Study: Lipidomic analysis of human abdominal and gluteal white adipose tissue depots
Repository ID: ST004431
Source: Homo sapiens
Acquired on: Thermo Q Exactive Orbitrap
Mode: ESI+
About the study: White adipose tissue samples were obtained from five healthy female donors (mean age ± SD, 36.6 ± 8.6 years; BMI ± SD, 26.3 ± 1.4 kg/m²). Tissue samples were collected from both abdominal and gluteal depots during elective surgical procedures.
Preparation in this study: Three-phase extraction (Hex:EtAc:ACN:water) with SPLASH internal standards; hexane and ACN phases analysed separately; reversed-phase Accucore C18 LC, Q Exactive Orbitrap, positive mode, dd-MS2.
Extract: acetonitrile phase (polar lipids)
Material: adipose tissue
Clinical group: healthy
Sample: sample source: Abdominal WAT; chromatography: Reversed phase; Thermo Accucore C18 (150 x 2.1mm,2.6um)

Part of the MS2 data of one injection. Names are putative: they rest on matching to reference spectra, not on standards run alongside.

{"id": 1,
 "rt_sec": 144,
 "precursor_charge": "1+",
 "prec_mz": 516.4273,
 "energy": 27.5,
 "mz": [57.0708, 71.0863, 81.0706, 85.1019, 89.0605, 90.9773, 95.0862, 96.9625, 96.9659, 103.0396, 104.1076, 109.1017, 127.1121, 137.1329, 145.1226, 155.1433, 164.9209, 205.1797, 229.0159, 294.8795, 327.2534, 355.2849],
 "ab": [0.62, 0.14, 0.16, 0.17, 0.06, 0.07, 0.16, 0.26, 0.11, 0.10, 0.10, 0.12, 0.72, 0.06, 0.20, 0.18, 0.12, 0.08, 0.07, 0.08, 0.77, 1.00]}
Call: Likely formula C29H54O6 ([M+NH4]+, ion C29H58NO6+). Confidence 0.98.
Peak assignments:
355.2849 C21H39O4+ (C8H19NO2 lost)
327.2534 C19H35O4+ (C10H23NO2 lost)
205.1797 C11H25O3+
155.1433 C10H19O+
145.1226 C8H17O2+
137.1329 C10H17+
127.1121 C8H15O+
109.1017 C8H13+
103.0396 C4H7O3+
95.0862 C7H11+
85.1019 C6H13+
81.0706 C6H9+
71.0863 C5H11+
57.0708 C4H9+

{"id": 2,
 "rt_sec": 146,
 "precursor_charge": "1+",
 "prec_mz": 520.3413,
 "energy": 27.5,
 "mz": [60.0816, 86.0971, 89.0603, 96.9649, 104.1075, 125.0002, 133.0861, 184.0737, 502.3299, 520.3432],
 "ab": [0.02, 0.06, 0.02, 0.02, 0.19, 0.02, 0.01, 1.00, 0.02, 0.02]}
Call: lysophosphatidylcholine; LPC 18:2; C26H50NO7P; [M+H]+.
Peak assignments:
520.3432 C26H51NO7P+ precursor
184.0737 C5H15NO4P+
104.1075 C5H14NO+
86.0971 C5H12N+

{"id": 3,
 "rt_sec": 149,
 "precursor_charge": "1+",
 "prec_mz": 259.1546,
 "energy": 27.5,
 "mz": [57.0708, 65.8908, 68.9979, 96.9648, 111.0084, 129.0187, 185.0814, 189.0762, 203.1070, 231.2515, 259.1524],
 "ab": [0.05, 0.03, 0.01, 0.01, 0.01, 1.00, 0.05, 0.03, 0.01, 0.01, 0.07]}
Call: Likely formula C13H22O5 ([M+H]+, ion C13H23O5+). Likely class: Keto acids and derivatives. Confidence 0.97.
Ranked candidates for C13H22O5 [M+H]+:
bis(2-methylpropyl) 3-oxopentanedioate, CC(C)COC(=O)CC(=O)CC(=O)OCC(C)C: 9%
dibutyl 3-oxopentanedioate, CCCCOC(=O)CC(=O)CC(=O)OCCCC: 8%
dibutyl 2-acetylpropanedioate, CCCCOC(=O)C(C(C)=O)C(=O)OCCCC: 6%
bis(2-methylpropyl) 2-acetylpropanedioate, CC(=O)C(C(=O)OCC(C)C)C(=O)OCC(C)C: 5%
other: 72%
Peak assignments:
259.1524 C13H23O5+ precursor
185.0814 C9H13O4+ (C4H10O lost)
129.0187 C5H5O4+ (C8H18O lost)
57.0708 C4H9+

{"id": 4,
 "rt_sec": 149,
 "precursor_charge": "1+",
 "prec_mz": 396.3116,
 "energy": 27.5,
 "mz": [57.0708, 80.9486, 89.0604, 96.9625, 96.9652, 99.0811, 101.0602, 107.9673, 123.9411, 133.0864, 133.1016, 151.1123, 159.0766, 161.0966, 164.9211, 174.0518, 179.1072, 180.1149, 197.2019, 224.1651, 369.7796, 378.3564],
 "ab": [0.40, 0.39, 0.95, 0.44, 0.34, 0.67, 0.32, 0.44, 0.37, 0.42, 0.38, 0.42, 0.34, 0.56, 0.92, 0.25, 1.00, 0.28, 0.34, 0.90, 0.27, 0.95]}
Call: Composition C23H42NO4+; not identified further. Another ion of the same compound would help confirm this. Confidence 0.94.
Peak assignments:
224.1651 C13H22NO2+ (C10H20O2 lost)
180.1149 C11H16O2+•
179.1072 C11H15O2+
161.0966 C11H13O+
151.1123 C10H15O+
133.1016 C10H13+
101.0602 C5H9O2+
99.0811 C6H11O+
57.0708 C4H9+

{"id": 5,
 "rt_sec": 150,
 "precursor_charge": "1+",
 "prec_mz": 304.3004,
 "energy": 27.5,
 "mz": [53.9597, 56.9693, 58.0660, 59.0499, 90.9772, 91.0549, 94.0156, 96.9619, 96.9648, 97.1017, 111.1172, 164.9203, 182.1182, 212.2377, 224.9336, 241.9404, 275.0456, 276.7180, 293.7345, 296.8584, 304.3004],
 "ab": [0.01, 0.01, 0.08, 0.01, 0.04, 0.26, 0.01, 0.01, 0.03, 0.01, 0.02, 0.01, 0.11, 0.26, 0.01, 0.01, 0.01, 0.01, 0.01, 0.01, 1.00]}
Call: Benzododecinium, CCCCCCCCCCCC[N+](C)(C)Cc1ccccc1 or a close isomer (C21H38N, [M]+). Likely class: Benzene and substituted derivatives. Confidence 0.97.
Ranked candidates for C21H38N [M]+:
Benzododecinium, CCCCCCCCCCCC[N+](C)(C)Cc1ccccc1: 97%
other: 3%
Peak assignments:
304.3004 C21H38N+ precursor
212.2377 C14H30N+ (C7H8 lost)
111.1172 C8H15+ (C13H23N lost)
97.1017 C7H13+
91.0549 C7H7+
58.0660 C3H8N+

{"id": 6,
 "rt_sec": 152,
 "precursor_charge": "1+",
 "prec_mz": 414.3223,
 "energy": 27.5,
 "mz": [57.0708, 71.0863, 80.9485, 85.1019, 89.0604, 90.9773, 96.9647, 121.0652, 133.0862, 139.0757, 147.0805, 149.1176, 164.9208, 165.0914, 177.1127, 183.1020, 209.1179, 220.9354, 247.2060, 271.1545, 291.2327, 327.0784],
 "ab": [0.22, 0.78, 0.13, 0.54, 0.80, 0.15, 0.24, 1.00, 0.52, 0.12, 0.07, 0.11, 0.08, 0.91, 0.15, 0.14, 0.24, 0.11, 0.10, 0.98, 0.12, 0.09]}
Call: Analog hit: MG 18:3 | [M+NH4]+ | delta +44.0262 | +C2H4O. (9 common, 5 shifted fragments) Likely C23H40O5, observed as [M+NH4]+. Treat the relationship as a lead only.
Peak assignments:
271.1545 C14H23O5+ (C9H21N lost)
209.1179 C12H17O3+
183.1020 C10H15O3+
165.0914 C10H13O2+
147.0805 C10H11O+
139.0757 C8H11O2+
121.0652 C8H9O+
85.1019 C6H13+
71.0863 C5H11+
57.0708 C4H9+

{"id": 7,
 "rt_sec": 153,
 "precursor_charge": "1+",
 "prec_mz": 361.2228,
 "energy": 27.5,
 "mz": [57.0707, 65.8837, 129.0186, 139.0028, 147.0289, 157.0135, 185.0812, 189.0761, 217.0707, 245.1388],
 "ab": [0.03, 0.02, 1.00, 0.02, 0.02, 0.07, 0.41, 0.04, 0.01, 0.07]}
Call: Neutral formula C18H32O7 ([M+H]+); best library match Tributyl citrate, SMILES CCCCOC(=O)CC(O)(CC(=O)OCCCC)C(=O)OCCCC.
Peak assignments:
185.0812 C9H13O4+ (C9H20O3 lost)
157.0135 C6H5O5+
129.0186 C5H5O4+
57.0707 C4H9+ (piece *CCCC)

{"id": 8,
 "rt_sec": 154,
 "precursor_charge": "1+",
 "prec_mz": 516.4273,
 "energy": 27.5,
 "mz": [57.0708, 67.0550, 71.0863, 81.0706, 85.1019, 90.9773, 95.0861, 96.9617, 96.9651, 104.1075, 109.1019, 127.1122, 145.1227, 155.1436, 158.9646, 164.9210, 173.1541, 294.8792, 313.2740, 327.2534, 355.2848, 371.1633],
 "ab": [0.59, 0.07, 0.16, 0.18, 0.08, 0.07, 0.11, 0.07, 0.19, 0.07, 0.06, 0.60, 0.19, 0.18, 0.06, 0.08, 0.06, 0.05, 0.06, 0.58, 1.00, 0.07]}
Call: Likely formula C29H54O6 ([M+NH4]+, ion C29H58NO6+). Confidence 0.98.
Peak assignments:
355.2848 C21H39O4+ (C8H19NO2 lost)
327.2534 C19H35O4+ (C10H23NO2 lost)
313.2740 C19H37O3+
173.1541 C10H21O2+
155.1436 C10H19O+
145.1227 C8H17O2+
127.1122 C8H15O+
109.1019 C8H13+
95.0861 C7H11+
85.1019 C6H13+
81.0706 C6H9+
71.0863 C5H11+
67.0550 C5H7+
57.0708 C4H9+

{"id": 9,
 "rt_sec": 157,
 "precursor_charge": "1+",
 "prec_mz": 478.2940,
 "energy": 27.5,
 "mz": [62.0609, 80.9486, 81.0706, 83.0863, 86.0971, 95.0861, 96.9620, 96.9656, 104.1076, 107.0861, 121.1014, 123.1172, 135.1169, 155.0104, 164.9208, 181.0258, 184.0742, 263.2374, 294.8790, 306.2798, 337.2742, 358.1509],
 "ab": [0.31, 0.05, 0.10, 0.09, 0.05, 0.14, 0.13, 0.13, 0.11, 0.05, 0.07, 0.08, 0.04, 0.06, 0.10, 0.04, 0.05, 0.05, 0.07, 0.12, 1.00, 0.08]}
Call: Level 3: LPE 18:2 | C23H44NO7P | [M+H]+.
Peak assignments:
337.2742 C21H37O3+ (C2H8NO4P lost)
306.2798 C20H36NO+ (C3H9O6P lost)
263.2374 C18H31O+
181.0258 C5H10O5P+
155.0104 C3H8O5P+
135.1169 C10H15+
123.1172 C9H15+
121.1014 C9H13+
107.0861 C8H11+
95.0861 C7H11+
83.0863 C6H11+
81.0706 C6H9+
62.0609 C2H8NO+

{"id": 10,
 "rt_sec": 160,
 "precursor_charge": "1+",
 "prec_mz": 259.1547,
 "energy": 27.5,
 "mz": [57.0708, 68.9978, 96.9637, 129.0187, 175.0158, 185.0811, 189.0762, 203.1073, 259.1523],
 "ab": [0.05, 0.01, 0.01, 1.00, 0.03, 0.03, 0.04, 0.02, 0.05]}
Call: Likely formula C13H22O5 ([M+H]+, ion C13H23O5+). Likely class: Keto acids and derivatives. Confidence 0.96.
Ranked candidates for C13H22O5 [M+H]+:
bis(2-methylpropyl) 3-oxopentanedioate, CC(C)COC(=O)CC(=O)CC(=O)OCC(C)C: 9%
dibutyl 3-oxopentanedioate, CCCCOC(=O)CC(=O)CC(=O)OCCCC: 8%
dibutyl 2-acetylpropanedioate, CCCCOC(=O)C(C(C)=O)C(=O)OCCCC: 6%
bis(2-methylpropyl) 2-acetylpropanedioate, CC(=O)C(C(=O)OCC(C)C)C(=O)OCC(C)C: 5%
other: 72%
Peak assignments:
259.1523 C13H23O5+ precursor
129.0187 C5H5O4+ (C8H18O lost)
57.0708 C4H9+

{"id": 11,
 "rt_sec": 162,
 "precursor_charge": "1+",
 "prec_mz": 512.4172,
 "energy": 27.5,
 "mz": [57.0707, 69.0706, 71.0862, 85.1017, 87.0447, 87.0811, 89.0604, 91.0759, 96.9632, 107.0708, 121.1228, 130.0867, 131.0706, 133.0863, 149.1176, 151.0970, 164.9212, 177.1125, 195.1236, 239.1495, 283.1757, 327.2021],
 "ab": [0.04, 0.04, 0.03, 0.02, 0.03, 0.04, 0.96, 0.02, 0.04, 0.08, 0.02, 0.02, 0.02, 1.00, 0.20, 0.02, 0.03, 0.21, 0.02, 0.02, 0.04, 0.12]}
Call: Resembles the [M+NH4]+ spectrum of Polidocanol (CCCCCCCCCCCCOCCOCCOCCOCCOCCOCCOCCOCCOCCO, m/z 600.4681); the precursor differs by -C4H8O2. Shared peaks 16, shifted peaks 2. Formula C26H54O8, [M+NH4]+. The link is tentative.
Peak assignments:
327.2021 C14H31O8+ (C12H27N lost)
283.1757 C12H27O7+
239.1495 C10H23O6+
195.1236 C8H19O5+
177.1125 C8H17O4+
151.0970 C6H15O4+
133.0863 C6H13O3+
131.0706 C6H11O3+
107.0708 C4H11O3+
91.0759 C4H11O2+
89.0604 C4H9O2+
87.0447 C4H7O2+
85.1017 C6H13+
71.0862 C5H11+
69.0706 C5H9+
57.0707 C4H9+

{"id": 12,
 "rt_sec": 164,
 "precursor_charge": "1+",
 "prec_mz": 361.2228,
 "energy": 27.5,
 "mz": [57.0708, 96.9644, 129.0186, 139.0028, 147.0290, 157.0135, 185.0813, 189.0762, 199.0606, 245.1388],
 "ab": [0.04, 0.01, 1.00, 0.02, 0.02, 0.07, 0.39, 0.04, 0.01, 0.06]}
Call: Level 2: Tributyl citrate | C18H32O7 | [M+H]+ | CCCCOC(=O)CC(O)(CC(=O)OCCCC)C(=O)OCCCC Regioisomers cannot be ruled out by MS2.
Peak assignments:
185.0813 C9H13O4+ (C9H20O3 lost)
157.0135 C6H5O5+
129.0186 C5H5O4+
57.0708 C4H9+ (piece *CCCC)

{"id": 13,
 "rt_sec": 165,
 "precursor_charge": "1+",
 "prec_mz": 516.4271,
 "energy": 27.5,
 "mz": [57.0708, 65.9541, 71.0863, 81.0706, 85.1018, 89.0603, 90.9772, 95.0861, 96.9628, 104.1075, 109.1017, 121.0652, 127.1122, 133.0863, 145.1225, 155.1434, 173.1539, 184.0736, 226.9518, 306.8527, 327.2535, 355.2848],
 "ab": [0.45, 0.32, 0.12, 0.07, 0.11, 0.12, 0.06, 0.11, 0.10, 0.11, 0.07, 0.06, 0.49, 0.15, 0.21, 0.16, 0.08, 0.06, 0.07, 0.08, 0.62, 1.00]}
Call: Likely formula C29H54O6 ([M+NH4]+, ion C29H58NO6+). Likely class: Glycerolipids. Confidence 0.97.
Peak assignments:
355.2848 C21H39O4+ (C8H19NO2 lost)
327.2535 C19H35O4+ (C10H23NO2 lost)
173.1539 C10H21O2+
155.1434 C10H19O+
145.1225 C8H17O2+
127.1122 C8H15O+
121.0652 C8H9O+
109.1017 C8H13+
95.0861 C7H11+
85.1018 C6H13+
81.0706 C6H9+
71.0863 C5H11+
57.0708 C4H9+

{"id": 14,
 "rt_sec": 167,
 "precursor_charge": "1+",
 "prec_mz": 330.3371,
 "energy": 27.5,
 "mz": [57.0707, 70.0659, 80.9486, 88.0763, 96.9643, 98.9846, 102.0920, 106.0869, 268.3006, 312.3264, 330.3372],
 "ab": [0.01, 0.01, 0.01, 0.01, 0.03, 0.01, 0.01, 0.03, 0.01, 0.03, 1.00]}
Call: Composition C20H44NO2+; not identified further. Confidence 0.99.
Peak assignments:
330.3372 C20H44NO2+ precursor
312.3264 C20H42NO+ (H2O lost)
268.3006 C18H38N+ (C2H6O2 lost)
57.0707 C4H9+

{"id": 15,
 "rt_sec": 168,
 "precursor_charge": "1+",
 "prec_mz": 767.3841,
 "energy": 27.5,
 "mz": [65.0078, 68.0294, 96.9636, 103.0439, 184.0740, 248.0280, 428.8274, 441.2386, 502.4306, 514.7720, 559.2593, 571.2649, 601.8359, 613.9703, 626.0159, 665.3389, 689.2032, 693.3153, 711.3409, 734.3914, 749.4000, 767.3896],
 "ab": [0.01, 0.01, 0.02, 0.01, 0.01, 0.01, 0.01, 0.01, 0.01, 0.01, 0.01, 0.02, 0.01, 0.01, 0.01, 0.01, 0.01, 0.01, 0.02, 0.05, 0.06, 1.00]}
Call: No annotation.

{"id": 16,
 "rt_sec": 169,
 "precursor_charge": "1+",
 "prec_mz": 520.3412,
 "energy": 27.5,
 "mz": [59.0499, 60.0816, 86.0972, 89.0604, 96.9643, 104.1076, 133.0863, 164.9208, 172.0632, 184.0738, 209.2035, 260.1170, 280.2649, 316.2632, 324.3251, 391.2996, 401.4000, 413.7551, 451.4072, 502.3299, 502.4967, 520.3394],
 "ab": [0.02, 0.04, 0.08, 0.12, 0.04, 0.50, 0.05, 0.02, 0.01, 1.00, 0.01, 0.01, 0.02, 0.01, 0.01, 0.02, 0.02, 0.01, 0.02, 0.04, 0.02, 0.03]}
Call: lysophosphatidylcholine; LPC 18:2; C26H50NO7P; [M+H]+. The chain is known only by its carbons and double bonds.
Peak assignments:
520.3394 C26H51NO7P+ precursor
502.3299 C26H49NO6P+ (H2O lost)
184.0738 C5H15NO4P+
104.1076 C5H14NO+
86.0972 C5H12N+
60.0816 C3H10N+

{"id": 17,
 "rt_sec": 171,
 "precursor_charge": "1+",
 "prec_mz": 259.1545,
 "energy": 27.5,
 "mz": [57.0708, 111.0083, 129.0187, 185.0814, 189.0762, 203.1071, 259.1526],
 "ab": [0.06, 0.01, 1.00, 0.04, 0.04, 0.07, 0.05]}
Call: Likely formula C13H22O5 ([M+H]+, ion C13H23O5+). Likely class: Keto acids and derivatives. Confidence 0.96.
Ranked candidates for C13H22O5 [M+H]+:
bis(2-methylpropyl) 3-oxopentanedioate, CC(C)COC(=O)CC(=O)CC(=O)OCC(C)C: 9%
dibutyl 3-oxopentanedioate, CCCCOC(=O)CC(=O)CC(=O)OCCCC: 8%
dibutyl 2-acetylpropanedioate, CCCCOC(=O)C(C(C)=O)C(=O)OCCCC: 6%
bis(2-methylpropyl) 2-acetylpropanedioate, CC(=O)C(C(=O)OCC(C)C)C(=O)OCC(C)C: 5%
other: 72%
Peak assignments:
259.1526 C13H23O5+ precursor
185.0814 C9H13O4+ (C4H10O lost)
129.0187 C5H5O4+ (C8H18O lost)
57.0708 C4H9+

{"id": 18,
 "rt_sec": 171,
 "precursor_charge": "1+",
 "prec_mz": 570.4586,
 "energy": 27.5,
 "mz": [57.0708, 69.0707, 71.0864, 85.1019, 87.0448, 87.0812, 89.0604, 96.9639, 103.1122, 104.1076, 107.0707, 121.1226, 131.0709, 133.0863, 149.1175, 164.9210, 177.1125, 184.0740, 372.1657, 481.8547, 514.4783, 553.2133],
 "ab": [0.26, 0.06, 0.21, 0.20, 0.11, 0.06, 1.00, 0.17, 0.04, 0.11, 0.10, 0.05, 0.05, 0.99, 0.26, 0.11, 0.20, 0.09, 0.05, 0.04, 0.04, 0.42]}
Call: Likely formula C29H60O9 ([M+NH4]+, ion C29H64NO9+). Likely class: Organooxygen compounds. Confidence 0.91.
Ranked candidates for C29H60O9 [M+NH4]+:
CCCCCCCCCCCCCOCCOCCOCCOCCOCCOCCOCCOCCO: 12%
CCCCCCCCCCCC(C)OCCOCCOCCOCCOCCOCCOCCOCCO: 10%
CCCCCCCCCCOCCOCCOCCOCCOCCOCCOCCOCCOC(C)C: 5%
CC(C)CCCCCCCCCCOCCOCCOCCOCCOCCOCCOCCOCCO: 3%
other: 70%
Peak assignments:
177.1125 C8H17O4+
149.1175 C7H17O3+
133.0863 C6H13O3+
131.0709 C6H11O3+
107.0707 C4H11O3+
89.0604 C4H9O2+
87.0812 C5H11O+
87.0448 C4H7O2+
85.1019 C6H13+
71.0864 C5H11+
69.0707 C5H9+
57.0708 C4H9+

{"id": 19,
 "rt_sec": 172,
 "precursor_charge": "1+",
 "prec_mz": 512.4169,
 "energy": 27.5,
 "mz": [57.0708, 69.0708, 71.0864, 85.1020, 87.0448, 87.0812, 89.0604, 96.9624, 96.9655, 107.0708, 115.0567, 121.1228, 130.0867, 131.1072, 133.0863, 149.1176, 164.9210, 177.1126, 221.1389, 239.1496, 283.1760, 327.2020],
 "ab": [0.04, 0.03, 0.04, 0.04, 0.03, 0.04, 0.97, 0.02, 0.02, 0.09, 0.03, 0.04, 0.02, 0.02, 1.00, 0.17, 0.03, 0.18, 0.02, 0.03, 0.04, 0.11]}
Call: Likely formula C26H54O8 ([M+NH4]+, ion C26H58NO8+). Likely class: Organooxygen compounds. Confidence 0.95.
Ranked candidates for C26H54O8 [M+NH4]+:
Dodecylheptaglycol, CCCCCCCCCCCCOCCOCCOCCOCCOCCOCCOCCO: 17%
CCCCCCCCCCC(C)OCCOCCOCCOCCOCCOCCOCCO (in silico): 4%
other: 79%
Peak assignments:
327.2020 C14H31O8+ (C12H27N lost)
177.1126 C8H17O4+
149.1176 C7H17O3+
133.0863 C6H13O3+
107.0708 C4H11O3+
89.0604 C4H9O2+
71.0864 C5H11+

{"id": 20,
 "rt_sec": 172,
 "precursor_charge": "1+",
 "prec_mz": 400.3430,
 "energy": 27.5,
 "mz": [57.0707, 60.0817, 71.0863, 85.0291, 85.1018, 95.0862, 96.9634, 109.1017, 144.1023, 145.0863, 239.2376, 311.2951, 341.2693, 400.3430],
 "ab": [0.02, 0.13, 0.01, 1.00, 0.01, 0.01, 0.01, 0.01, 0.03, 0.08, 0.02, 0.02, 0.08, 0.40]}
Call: Composition C23H46NO4+; not identified further. Likely class: Fatty Acyls. Confidence 1.00.
Peak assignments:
400.3430 C23H46NO4+ precursor
341.2693 C20H37O4+ (C3H9N lost)
145.0863 C7H13O3+
85.0291 C4H5O2+
60.0817 C3H10N+

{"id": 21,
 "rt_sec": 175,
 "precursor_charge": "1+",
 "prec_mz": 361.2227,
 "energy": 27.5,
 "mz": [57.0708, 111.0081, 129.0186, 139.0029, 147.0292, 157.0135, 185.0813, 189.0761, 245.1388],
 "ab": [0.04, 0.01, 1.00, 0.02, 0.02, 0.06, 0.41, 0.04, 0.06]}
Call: Tributyl citrate, C18H32O7, [M+H]+, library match (level 2). SMILES O(CCCC)C(=O)CC(O)(CC(=O)OCCCC)C(=O)OCCCC Regioisomers cannot be ruled out by MS2.
Peak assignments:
185.0813 C9H13O4+ (C9H20O3 lost)
157.0135 C6H5O5+
129.0186 C5H5O4+
111.0081 C5H3O3+
57.0708 C4H9+ (piece *CCCC)

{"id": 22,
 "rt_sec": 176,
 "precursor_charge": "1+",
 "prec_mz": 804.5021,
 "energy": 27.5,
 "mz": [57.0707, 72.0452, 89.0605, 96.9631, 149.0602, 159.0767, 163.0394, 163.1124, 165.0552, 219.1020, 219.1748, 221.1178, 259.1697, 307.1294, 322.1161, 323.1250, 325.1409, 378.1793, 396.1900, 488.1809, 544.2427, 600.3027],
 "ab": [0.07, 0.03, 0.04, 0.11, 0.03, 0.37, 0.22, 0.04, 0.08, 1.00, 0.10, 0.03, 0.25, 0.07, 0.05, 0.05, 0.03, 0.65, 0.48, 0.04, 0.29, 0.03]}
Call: No annotation.

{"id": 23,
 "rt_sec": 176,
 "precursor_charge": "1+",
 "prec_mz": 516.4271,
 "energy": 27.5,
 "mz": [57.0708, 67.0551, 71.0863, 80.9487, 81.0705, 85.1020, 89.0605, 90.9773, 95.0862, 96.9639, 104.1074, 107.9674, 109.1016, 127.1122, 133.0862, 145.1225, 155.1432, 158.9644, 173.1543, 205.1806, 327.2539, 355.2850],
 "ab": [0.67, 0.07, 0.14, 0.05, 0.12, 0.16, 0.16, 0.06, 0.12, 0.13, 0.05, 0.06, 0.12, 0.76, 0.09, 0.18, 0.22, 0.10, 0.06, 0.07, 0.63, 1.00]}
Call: Likely formula C29H54O6 ([M+NH4]+, ion C29H58NO6+). Likely class: Glycerolipids. Confidence 0.98.
Peak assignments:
355.2850 C21H39O4+ (C8H19NO2 lost)
327.2539 C19H35O4+ (C10H23NO2 lost)
205.1806 C11H25O3+
173.1543 C10H21O2+
155.1432 C10H19O+
145.1225 C8H17O2+
127.1122 C8H15O+
109.1016 C8H13+
95.0862 C7H11+
85.1020 C6H13+
81.0705 C6H9+
71.0863 C5H11+
67.0551 C5H7+
57.0708 C4H9+

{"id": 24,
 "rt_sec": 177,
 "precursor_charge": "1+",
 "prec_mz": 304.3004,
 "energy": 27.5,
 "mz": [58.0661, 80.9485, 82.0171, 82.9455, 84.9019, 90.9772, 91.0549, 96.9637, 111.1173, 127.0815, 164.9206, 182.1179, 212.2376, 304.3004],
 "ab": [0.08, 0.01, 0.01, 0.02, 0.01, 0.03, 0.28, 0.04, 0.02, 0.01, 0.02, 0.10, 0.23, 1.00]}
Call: Benzododecinium, CCCCCCCCCCCC[N+](C)(C)Cc1ccccc1 or a close isomer (C21H38N, [M]+). Confidence 0.98.
Ranked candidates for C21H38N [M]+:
Benzododecinium, CCCCCCCCCCCC[N+](C)(C)Cc1ccccc1: 98%
other: 2%
Peak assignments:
304.3004 C21H38N+ precursor
212.2376 C14H30N+ (C7H8 lost)
111.1173 C8H15+ (C13H23N lost)
91.0549 C7H7+
58.0661 C3H8N+

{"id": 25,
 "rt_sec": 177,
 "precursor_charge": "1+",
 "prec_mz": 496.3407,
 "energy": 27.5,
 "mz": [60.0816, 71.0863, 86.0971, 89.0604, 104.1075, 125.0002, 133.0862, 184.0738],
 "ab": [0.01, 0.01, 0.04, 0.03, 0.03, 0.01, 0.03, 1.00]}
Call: LPC 16:0, C24H50NO7P, [M+H]+; lysophosphatidylcholine by its class-specific fragments.
Peak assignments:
184.0738 C5H15NO4P+
86.0971 C5H12N+
